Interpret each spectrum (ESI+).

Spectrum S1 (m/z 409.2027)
409.201 (999) "C25H29O5+ (precursor)"
353.141 (498) "C21H21O5+ (C4H8 lost)"
153.019 (232) "C7H5O4+"
335.129 (186) "C21H19O4+ (C4H10O lost)"
267.065 (146) "C16H11O4+ (C9H18O lost)"
354.142 (124)
255.070 (110)
341.137 (105) "C20H21O5+ (C5H8 lost)"
297.075 (102) "C17H13O5+ (C8H16 lost)"
229.090 (69)
171.081 (64) "C12H11O+"
336.136 (64)
199.075 (62)
201.130 (54) "C14H17O+"
215.107 (54) "C14H15O2+ (C11H14O3 lost)"
279.067 (53) "C17H11O4+ (C8H18O lost)"
337.144 (48) "C21H21O4+ (C4H8O lost)"
201.057 (47) "C12H9O3+"
154.028 (42)
227.114 (39)
179.036 (38) "C9H7O4+"
388.893 (37)
251.073 (35) "C16H11O3+ (C9H18O2 lost)"
212.086 (32)
273.075 (32)
335.837 (32)
405.117 (32)
184.115 (31)
186.063 (31)
353.073 (31)
407.177 (31)
317.109 (30)
388.746 (30)
237.096 (30)
285.075 (30) "C16H13O5+ (C9H16 lost)"
299.101 (30)
Result: Likely formula C25H28O5 ([M+H]+, ion C25H29O5+). Eluted at 462 s.
Possible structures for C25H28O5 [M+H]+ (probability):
  Abyssinone V, CC(C)=CCc1cc(C2CC(=O)c3c(O)cc(O)cc3O2)cc(CC=C(C)C)c1O: 36%
  CC(C)=CCc1cc(C2CC(=O)c3c(O)cc(O)cc3O2)cc2c1OC(C)(C)CC2: 5%
  not listed: 59%

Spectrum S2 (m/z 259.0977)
259.098 (999) "C15H15O4+ (precursor)"
229.051 (155) "C13H9O4+ (C2H6 lost)"
227.072 (52) "C14H11O3+ (CH4O lost)"
205.050 (42) "C11H9O4+ (C4H6 lost)"
201.056 (40) "C12H9O3+ (C3H6O lost)"
244.074 (36)
230.054 (26)
213.057 (25) "C13H9O3+ (C2H6O lost)"
217.053 (22)
189.058 (20)
177.057 (17) "C10H9O3+ (C5H6O lost)"
171.082 (15) "C12H11O+ (C3H4O3 lost)"
226.065 (13)
215.066 (13)
216.080 (12)
161.059 (12) "C10H9O2+ (C5H6O2 lost)"
203.036 (12) "C11H7O4+ (C4H8 lost)"
243.069 (12) "C14H11O4+ (CH4 lost)"
199.074 (11)
203.070 (11) "C12H11O3+ (C3H4O lost)"
173.062 (9) "C11H9O2+ (C4H6O2 lost)"
217.088 (9) "C13H13O3+ (C2H2O lost)"
198.068 (8)
219.064 (8)
202.033 (8)
206.058 (7)
229.086 (7) "C14H13O3+ (CH2O lost)"
174.032 (7)
231.061 (7)
228.081 (7)
Result: Ion formula C15H15O4+; adduct and structure open. Likely class: Coumarins and derivatives. Eluted at 419 s.

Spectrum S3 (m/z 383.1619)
134.061 (999) "C8H8NO+"
218.120 (694) "C13H16NO2+ (C8H7NO3 lost)"
383.163 (528) "C21H23N2O5+ (precursor)"
152.072 (203) "C8H10NO2+"
314.186 (127)
381.183 (98)
323.692 (95)
323.189 (91)
381.277 (79)
201.168 (78)
135.063 (77)
147.115 (66)
219.125 (58)
116.049 (46) "C8H6N+"
232.100 (46)
251.080 (45)
Result: Likely formula C21H22N2O5 ([M+H]+, ion C21H23N2O5+). Eluted at 437 s.

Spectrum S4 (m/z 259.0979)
259.098 (999) "C15H15O4+ (precursor)"
229.050 (124) "C13H9O4+ (C2H6 lost)"
201.056 (49) "C12H9O3+ (C3H6O lost)"
205.053 (45)
244.074 (44)
227.072 (40) "C14H11O3+ (CH4O lost)"
217.051 (34) "C12H9O4+ (C3H6 lost)"
217.088 (22) "C13H13O3+ (C2H2O lost)"
189.055 (19) "C11H9O3+ (C4H6O lost)"
230.051 (17)
229.086 (17) "C14H13O3+ (CH2O lost)"
213.057 (17) "C13H9O3+ (C2H6O lost)"
243.064 (17)
252.954 (16)
228.080 (13)
171.083 (13)
226.058 (12)
174.029 (12)
161.058 (11)
177.055 (10) "C10H9O3+ (C5H6O lost)"
231.100 (10)
175.036 (10)
187.043 (10)
215.036 (9) "C12H7O4+ (C3H8 lost)"
190.061 (8)
219.070 (8)
202.031 (8)
148.053 (7)
203.069 (7)
229.011 (7)
254.976 (7)
202.061 (6)
203.035 (6) "C11H7O4+ (C4H8 lost)"
205.016 (6)
153.073 (6)
214.059 (6)
Result: Ion formula C15H15O4+; adduct and structure open. Possibly formed in the source. Eluted at 453 s.

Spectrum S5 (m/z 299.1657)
187.040 (999) "C11H7O3+ (C8H16 lost)"
299.166 (709) "C19H23O3+ (precursor)"
243.103 (323) "C15H15O3+ (C4H8 lost)"
131.050 (118) "C9H7O+ (C10H16O2 lost)"
188.045 (101)
159.045 (85) "C10H7O2+ (C9H16O lost)"
244.107 (48)
Result: Ion formula C19H23O3+; adduct and structure open. Possibly formed in the source. Eluted at 433 s.

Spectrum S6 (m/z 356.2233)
356.223 (999) "C22H30NO3+ (precursor)"
135.044 (594) "C8H7O2+"
354.136 (380)
194.083 (188) "C10H12NO3+ (C12H18 lost)"
195.055 (96)
324.087 (82)
121.066 (69) "C8H9O+"
177.042 (50)
136.049 (46)
195.092 (44)
134.062 (32) "C8H8NO+"
178.090 (28)
218.071 (28)
Result: Ion formula C22H30NO3+; adduct and structure open. Eluted at 414 s.

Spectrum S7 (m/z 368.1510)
368.151 (999) "C21H22NO5+ (precursor)"
338.105 (222) "C19H16NO5+ (C2H6 lost)"
339.110 (62)
298.073 (57) "C16H12NO5+ (C5H10 lost)"
336.127 (31) "C20H18NO4+ (CH4O lost)"
353.133 (28)
324.131 (28)
322.077 (28)
320.099 (25)
310.104 (25)
335.118 (24)
352.120 (24) "C20H18NO5+ (CH4 lost)"
296.093 (21) "C17H14NO4+ (C4H8O lost)"
299.077 (21)
350.137 (20)
314.104 (19) "C17H16NO5+ (C4H6 lost)"
253.078 (17)
334.108 (16) "C20H16NO4+ (CH6O lost)"
280.063 (15) "C16H10NO4+ (C5H12O lost)"
292.107 (15)
239.909 (13)
256.062 (13) "C14H10NO4+ (C7H12O lost)"
285.044 (12)
322.113 (12)
284.056 (12) "C15H10NO5+ (C6H12 lost)"
327.933 (12)
280.095 (11)
310.061 (11)
293.105 (11)
294.078 (11) "C17H12NO4+ (C4H10O lost)"
297.064 (11)
349.234 (10)
352.953 (10)
231.932 (10)
293.066 (10)
305.073 (10)
Result: Likely formula C21H21NO5 ([M+H]+, ion C21H22NO5+). Likely class: Quinolines and derivatives. Eluted at 463 s.

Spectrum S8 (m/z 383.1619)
383.162 (999) "C21H23N2O5+ (precursor)"
134.061 (661) "C8H8NO+"
218.118 (527) "C13H16NO2+ (C8H7NO3 lost)"
152.071 (315) "C8H10NO2+"
187.077 (98) "C12H11O2+ (C9H12N2O3 lost)"
135.062 (90)
264.141 (90) "C18H18NO+ (C3H5NO4 lost)"
232.099 (88) "C13H14NO3+ (C8H9NO2 lost)"
161.099 (79)
219.119 (55)
379.066 (43)
145.060 (42)
172.114 (41) "C12H14N+"
266.074 (37)
233.106 (34)
218.066 (32)
381.285 (31)
166.048 (30)
251.073 (29) "C16H11O3+ (C5H12N2O2 lost)"
106.069 (28)
Result: Likely formula C21H22N2O5 ([M+H]+, ion C21H23N2O5+). Eluted at 429 s.

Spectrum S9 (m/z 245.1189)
245.118 (999) "C15H17O3+ (precursor)"
189.056 (548) "C11H9O3+ (C4H8 lost)"
131.050 (236) "C9H7O+ (C6H10O2 lost)"
187.039 (99) "C11H7O3+ (C4H10 lost)"
188.074 (95)
209.059 (81)
175.040 (68) "C10H7O3+ (C5H10 lost)"
182.067 (68)
190.054 (68)
236.114 (64)
191.047 (60)
137.131 (58)
169.100 (58)
211.079 (58)
213.094 (56)
134.973 (54)
219.075 (52)
200.105 (50)
205.196 (50)
222.056 (50)
224.057 (48)
147.057 (46)
161.059 (46) "C10H9O2+ (C5H8O lost)"
133.067 (43) "C9H9O+ (C6H8O2 lost)"
140.033 (43)
176.138 (43)
172.088 (41)
188.046 (37)
229.085 (37) "C14H13O3+ (CH4 lost)"
160.050 (33)
203.047 (33)
187.095 (27)
223.800 (27)
Result: Likely formula C15H16O3 ([M+H]+, ion C15H17O3+). Likely class: Coumarins and derivatives. Eluted at 415 s.
Possible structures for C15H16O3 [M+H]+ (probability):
  Osthole, COc1ccc2ccc(=O)oc2c1CC=C(C)C: 34%
  7-methoxy-8-pent-2-enylchromen-2-one, CCC=CCc1c(OC)ccc2ccc(=O)oc12: 6%
  not listed: 60%

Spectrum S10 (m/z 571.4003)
571.401 (999) "C35H55O6+ (precursor)"
469.331 (320) "C30H45O4+ (C5H10O2 lost)"
451.320 (320) "C30H43O3+ (C5H12O3 lost)"
381.284 (302) "C26H37O2+ (C9H18O4 lost)"
553.389 (210) "C35H53O5+ (H2O lost)"
363.271 (183) "C26H35O+"
201.165 (170) "C15H21+"
483.348 (167) "C31H47O4+ (C4H8O2 lost)"
133.102 (122) "C10H13+"
161.135 (114) "C12H17+"
433.314 (114)
554.389 (112)
227.181 (94) "C17H23+"
171.116 (87) "C13H15+"
159.118 (86) "C12H15+"
465.341 (84) "C31H45O3+ (C4H10O3 lost)"
119.086 (83) "C9H11+"
393.279 (78) "C27H37O2+ (C8H18O4 lost)"
161.096 (76) "C11H13O+"
187.149 (73) "C14H19+"
452.327 (71)
121.101 (70) "C9H13+"
109.101 (67) "C8H13+"
215.177 (67)
411.291 (65) "C27H39O3+ (C8H16O3 lost)"
535.375 (65)
131.088 (61)
147.117 (60) "C11H15+"
484.350 (60)
135.118 (59) "C10H15+"
157.102 (57) "C12H13+"
185.131 (55)
183.119 (53) "C14H15+"
434.312 (51)
173.131 (50)
217.161 (49) "C15H21O+"
Result: Ion formula C35H55O6+; adduct and structure open. Eluted at 437 s.

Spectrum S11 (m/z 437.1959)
437.195 (999) "C24H30NaO6+ (precursor)"
419.187 (274) "C24H28NaO5+ (H2O lost)"
95.048 (148) "C4H8NaO+"
377.143 (146)
331.137 (138) "C22H19O3+ (C2H11NaO3 lost)"
233.088 (127)
121.027 (120) "C5H6NaO2+"
267.142 (97)
419.152 (94)
263.123 (90)
273.128 (84) "C18H18NaO+ (C6H12O5 lost)"
369.168 (79) "C20H26NaO5+ (C4H4O lost)"
81.070 (75) "C6H9+"
195.083 (72)
185.097 (70) "C13H13O+"
373.171 (69)
127.007 (68)
239.144 (68)
278.092 (68)
163.147 (66)
207.119 (65) "C16H15+"
237.089 (65) "C14H14NaO2+"
248.116 (65)
161.063 (64)
210.124 (62)
313.128 (62)
145.100 (61)
289.170 (61)
341.181 (61)
205.101 (59)
208.090 (59)
170.109 (58)
201.137 (57)
226.128 (57)
235.114 (57) "C17H15O+"
246.098 (57)
Result: Likely formula C24H30O6 ([M+Na]+, ion C24H30NaO6+). This ion alone may not settle the call. Eluted at 448 s.

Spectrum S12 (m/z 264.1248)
134.061 (999) "C8H8NO+ (C6H10O3 lost)"
264.124 (206) "C14H18NO4+ (precursor)"
135.065 (160)
151.063 (116)
113.060 (111) "C6H9O2+ (C8H9NO2 lost)"
195.087 (45)
134.033 (42)
Result: Likely formula C14H17NO4 ([M+H]+, ion C14H18NO4+). Likely class: Benzene and substituted derivatives. Eluted at 401 s.

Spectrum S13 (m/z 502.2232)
189.056 (999) "C11H9O3+"
485.197 (701) "C30H29O6+ (NH3 lost)"
265.085 (289) "C17H13O3+"
203.071 (259) "C12H11O3+"
283.135 (252) "C18H19O3+"
486.202 (194)
131.050 (111) "C9H7O+"
255.103 (106) "C16H15O3+"
190.059 (101)
377.104 (67) "C22H17O6+ (C8H15N lost)"
229.087 (61) "C14H13O3+"
284.139 (59)
363.086 (58) "C21H15O6+ (C9H17N lost)"
262.078 (53)
271.084 (50)
159.045 (42) "C10H7O2+"
Result: Likely formula C30H28O6 ([M+NH4]+, ion C30H32NO6+). Likely class: Coumarins and derivatives. Eluted at 466 s.

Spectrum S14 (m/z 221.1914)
203.182 (999) "C15H23+ (H2O lost)"
221.190 (729) "C15H25O+ (precursor)"
133.103 (362) "C10H13+ (C5H12O lost)"
149.133 (325) "C11H17+ (C4H8O lost)"
109.102 (291) "C8H13+ (C7H12O lost)"
147.114 (249)
81.069 (232)
135.118 (223) "C10H15+ (C5H10O lost)"
209.071 (143)
198.001 (139)
136.118 (135)
180.227 (135)
206.977 (126)
119.085 (122) "C9H11+ (C6H14O lost)"
127.116 (118)
199.992 (118)
202.992 (118)
90.975 (105)
123.116 (105) "C9H15+ (C6H10O lost)"
184.107 (105)
205.079 (101)
95.085 (89) "C7H11+ (C8H14O lost)"
145.100 (89)
181.108 (89)
177.161 (80)
176.979 (76)
151.116 (72)
163.153 (67)
151.056 (63)
107.087 (59) "C8H11+ (C7H14O lost)"
204.183 (59)
175.032 (51)
161.139 (46)
Result: Ion formula C15H25O+; adduct and structure open. Eluted at 448 s.

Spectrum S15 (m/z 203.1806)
203.181 (999) "C15H23+ (precursor)"
147.118 (128) "C11H15+ (C4H8 lost)"
109.103 (97) "C8H13+ (C7H10 lost)"
149.133 (91) "C11H17+ (C4H6 lost)"
95.086 (82) "C7H11+ (C8H12 lost)"
119.085 (79) "C9H11+ (C6H12 lost)"
161.134 (59) "C12H17+ (C3H6 lost)"
121.102 (49) "C9H13+ (C6H10 lost)"
105.070 (45) "C8H9+ (C7H14 lost)"
81.070 (44) "C6H9+ (C9H14 lost)"
133.102 (36) "C10H13+ (C5H10 lost)"
123.119 (35) "C9H15+ (C6H8 lost)"
93.069 (28)
193.060 (28)
135.113 (24)
91.053 (24)
161.032 (22)
148.123 (20)
192.072 (20)
191.069 (20)
117.072 (18) "C9H9+ (C6H14 lost)"
186.053 (17)
192.041 (17)
183.102 (17)
182.057 (15)
200.073 (15)
137.129 (15)
120.091 (14)
107.088 (14)
140.980 (14)
170.042 (14)
145.005 (13)
169.053 (12)
139.108 (12)
85.102 (11) "C6H13+ (C9H10 lost)"
174.070 (11)
Result: Ion formula C15H23+; adduct and structure open. Eluted at 447 s.

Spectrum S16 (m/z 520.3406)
520.340 (999) "C26H51NO7P+ (precursor)"
184.074 (934) "C5H15NO4P+"
104.108 (529) "C5H14NO+"
125.001 (136) "C2H6O4P+"
266.080 (112)
507.492 (110)
229.081 (105)
258.108 (100)
502.340 (77)
290.151 (71) "C13H25NO4P+"
314.108 (69)
459.383 (69)
259.090 (67)
498.516 (62)
203.037 (58)
406.194 (58)
150.157 (56)
279.055 (54)
260.108 (53)
185.079 (51)
269.046 (51)
252.055 (49)
268.063 (49)
384.414 (49)
407.120 (49)
123.122 (47)
355.873 (47)
313.145 (46) "C12H26O7P+"
103.878 (45)
204.785 (45)
229.035 (45)
235.138 (45)
449.149 (45)
264.137 (44) "C11H23NO4P+"
354.188 (44)
153.094 (42)
Result: Lipid: LPC 18:2 (C26H50NO7P, [M+H]+). Eluted at 419 s.

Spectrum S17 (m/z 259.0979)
259.098 (999) "C15H15O4+ (precursor)"
229.051 (229) "C13H9O4+ (C2H6 lost)"
205.052 (112) "C11H9O4+ (C4H6 lost)"
201.055 (73) "C12H9O3+ (C3H6O lost)"
227.070 (61) "C14H11O3+ (CH4O lost)"
217.049 (56) "C12H9O4+ (C3H6 lost)"
203.070 (45) "C12H11O3+ (C3H4O lost)"
230.054 (38)
189.056 (33) "C11H9O3+ (C4H6O lost)"
213.058 (32)
226.064 (32)
252.956 (30)
217.087 (29) "C13H13O3+ (C2H2O lost)"
224.080 (23)
231.063 (23)
161.061 (22) "C10H9O2+ (C5H6O2 lost)"
243.066 (21) "C14H11O4+ (CH4 lost)"
244.074 (16)
175.034 (16)
206.052 (16)
212.066 (16)
231.106 (15)
215.071 (15) "C13H11O3+ (C2H4O lost)"
202.030 (15)
203.029 (13)
187.034 (13)
147.091 (12)
199.080 (11)
190.052 (10)
184.048 (10)
221.044 (10)
121.104 (10)
203.107 (10) "C13H15O2+ (C2O2 lost)"
154.079 (9)
Result: Ion formula C15H15O4+; adduct and structure open. Possibly formed in the source. Eluted at 452 s.

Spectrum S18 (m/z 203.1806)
203.180 (999) "C15H23+ (precursor)"
147.117 (167) "C11H15+ (C4H8 lost)"
95.085 (128) "C7H11+ (C8H12 lost)"
119.086 (113) "C9H11+ (C6H12 lost)"
109.100 (106)
133.100 (96)
149.133 (64) "C11H17+ (C4H6 lost)"
161.134 (64) "C12H17+ (C3H6 lost)"
135.117 (63) "C10H15+ (C5H8 lost)"
123.119 (50)
83.086 (45) "C6H11+ (C9H12 lost)"
121.100 (36)
191.068 (31)
81.073 (30)
105.072 (27)
137.131 (25)
161.033 (22)
162.133 (21)
159.047 (19)
179.006 (19)
107.080 (17)
122.112 (17)
93.069 (16)
163.072 (16)
168.036 (16)
170.046 (16)
184.033 (16)
201.106 (15)
161.055 (15)
177.167 (15)
186.086 (15)
177.049 (14)
179.047 (14)
180.027 (14)
125.122 (13)
178.986 (13)
Result: Ion formula C15H23+; adduct and structure open. Eluted at 445 s.

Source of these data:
Species: Citrus sinensis
MS platform: maXis 4G
Preparation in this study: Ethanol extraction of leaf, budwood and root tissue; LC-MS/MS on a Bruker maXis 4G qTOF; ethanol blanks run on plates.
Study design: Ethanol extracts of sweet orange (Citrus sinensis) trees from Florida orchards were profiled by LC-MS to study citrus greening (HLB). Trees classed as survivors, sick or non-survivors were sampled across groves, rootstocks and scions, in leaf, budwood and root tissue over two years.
Health: Sick
Extract: ethanol
Genotype: rootstock Swingle
Setting: orchard grove
Disease rating: 3.5
Strain: Hamlin scion
Material: Roots
Data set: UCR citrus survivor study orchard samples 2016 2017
